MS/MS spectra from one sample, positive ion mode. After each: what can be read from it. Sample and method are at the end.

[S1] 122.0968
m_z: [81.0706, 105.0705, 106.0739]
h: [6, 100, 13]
assignment: ["C6H9+ (C2H3N lost)", "C8H9+ (NH3 lost)", null]
Interpretation: Composition C8H12N+; not identified further. Elutes at 972 s.

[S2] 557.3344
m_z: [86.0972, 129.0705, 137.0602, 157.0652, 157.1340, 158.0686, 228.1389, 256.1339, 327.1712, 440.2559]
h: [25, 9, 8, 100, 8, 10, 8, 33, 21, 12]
assignment: ["C5H12N+", "C10H9+", "C8H9O2+", "C11H9O+", "C8H17N2O+", null, "C15H18NO+", "C16H18NO2+", "C19H23N2O3+", "C25H34N3O4+ (C5H11NO2 lost)"]
Interpretation: Ion C30H45N4O6+, likely [M+H]+ of C30H44N4O6; structure open. Likely class: Carboxylic acids and derivatives. Elutes at 973 s.
Ranked candidates for C30H44N4O6 [M+H]+: Turnagainolide B, CCC(C)C1NC(=O)C(C)NC(=O)C(C(C)C)NC(=O)CC(C=Cc2ccccc2)OC(=O)C(C(C)C)NC1=O 30% | CCC(C)C(NC(=O)C(C)NC(=O)C(NC(=O)C=CC=Cc1ccccc1)C(C)C)C(=O)NC(C(=O)O)C(C)C (in silico) 8% | something else 62%

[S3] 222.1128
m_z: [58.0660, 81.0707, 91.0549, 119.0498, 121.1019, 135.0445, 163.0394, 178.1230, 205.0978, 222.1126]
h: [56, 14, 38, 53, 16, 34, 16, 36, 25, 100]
assignment: ["C3H8N+ (C9H8O3 lost)", "C6H9+ (C6H7NO3 lost)", "C7H7+ (C5H9NO3 lost)", "C8H7O+ (C4H9NO2 lost)", "C9H13+ (C3H3NO3 lost)", "C8H7O2+ (C4H9NO lost)", "C9H7O3+ (C3H9N lost)", "C11H16NO+ (CO2 lost)", null, "precursor"]
Interpretation: Composition C12H16NO3+; not identified further. Elutes at 973 s.

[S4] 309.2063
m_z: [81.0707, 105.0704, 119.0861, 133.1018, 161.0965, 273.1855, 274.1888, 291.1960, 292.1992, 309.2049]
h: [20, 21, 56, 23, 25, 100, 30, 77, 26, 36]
assignment: ["C6H9+", "C8H9+", "C9H11+ (C9H18O4 lost)", "C10H13+ (C8H16O4 lost)", "C11H13O+ (C7H16O3 lost)", "C18H25O2+ (2 H2O lost)", null, "C18H27O3+ (H2O lost)", null, "precursor"]
Interpretation: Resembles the [M+H-H2O]+ spectrum of FA 18:2;O3 (m/z 311.2217); the precursor differs by -H2. 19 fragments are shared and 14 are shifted. That gives C18H29O4+. The link is tentative. Elutes at 974 s.

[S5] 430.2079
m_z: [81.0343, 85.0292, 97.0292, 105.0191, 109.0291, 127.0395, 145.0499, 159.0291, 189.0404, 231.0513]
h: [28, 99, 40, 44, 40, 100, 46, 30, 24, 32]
assignment: ["C5H5O+", "C4H5O2+", "C5H5O2+", "C3H5O4+", "C6H5O2+", "C6H7O3+", "C6H9O4+", "C6H7O5+", "C7H9O6+", "C9H11O7+ (C11H21NO2 lost)"]
Interpretation: Ion C20H32NO9+, likely [M+NH4]+ of C20H28O9; structure open. Elutes at 981 s.

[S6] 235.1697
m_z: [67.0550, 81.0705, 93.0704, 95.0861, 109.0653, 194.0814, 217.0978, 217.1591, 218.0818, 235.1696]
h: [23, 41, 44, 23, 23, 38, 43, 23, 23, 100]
assignment: ["C5H7+ (C10H16O2 lost)", "C6H9+ (C9H14O2 lost)", "C7H9+ (C8H14O2 lost)", "C7H11+ (C8H12O2 lost)", "C7H9O+ (C8H14O lost)", null, null, "C15H21O+ (H2O lost)", null, "precursor"]
Interpretation: Composition C15H23O2+; not identified further. Elutes at 985 s.

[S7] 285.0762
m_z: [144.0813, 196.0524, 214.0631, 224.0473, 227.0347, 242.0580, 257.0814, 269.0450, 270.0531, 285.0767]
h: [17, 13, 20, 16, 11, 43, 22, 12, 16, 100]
assignment: [null, "C13H8O2+•", "C13H10O3+•", "C14H8O3+•", "C13H7O4+ (C3H6O lost)", "C14H10O4+•", "C15H13O4+ (CO lost)", "C15H9O5+ (CH4 lost)", "C15H10O5+•", "precursor"]
Interpretation: Ion C16H13O5+, likely [M+H]+ of C16H12O5; structure open. Elutes at 985 s.

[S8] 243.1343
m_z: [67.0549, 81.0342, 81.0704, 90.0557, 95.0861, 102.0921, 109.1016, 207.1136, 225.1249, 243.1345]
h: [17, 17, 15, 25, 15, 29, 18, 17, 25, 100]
assignment: ["C5H7+ (C6H12N2O4 lost)", "C5H5O+ (C6H14N2O3 lost)", "C6H9+ (C5H10N2O4 lost)", "C3H8NO2+ (C8H11NO2 lost)", "C7H11+ (C4H8N2O4 lost)", "C5H12NO+ (C6H7NO3 lost)", "C8H13+ (C3H6N2O4 lost)", "C11H15N2O2+ (2 H2O lost)", "C11H17N2O3+ (H2O lost)", "precursor"]
Interpretation: Best ion formula, uncertain: C11H19N2O4+. Elutes at 996 s.

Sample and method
Species: Cyrtopodium glutiniferum
Instrument: Q Exactive Plus
Preparation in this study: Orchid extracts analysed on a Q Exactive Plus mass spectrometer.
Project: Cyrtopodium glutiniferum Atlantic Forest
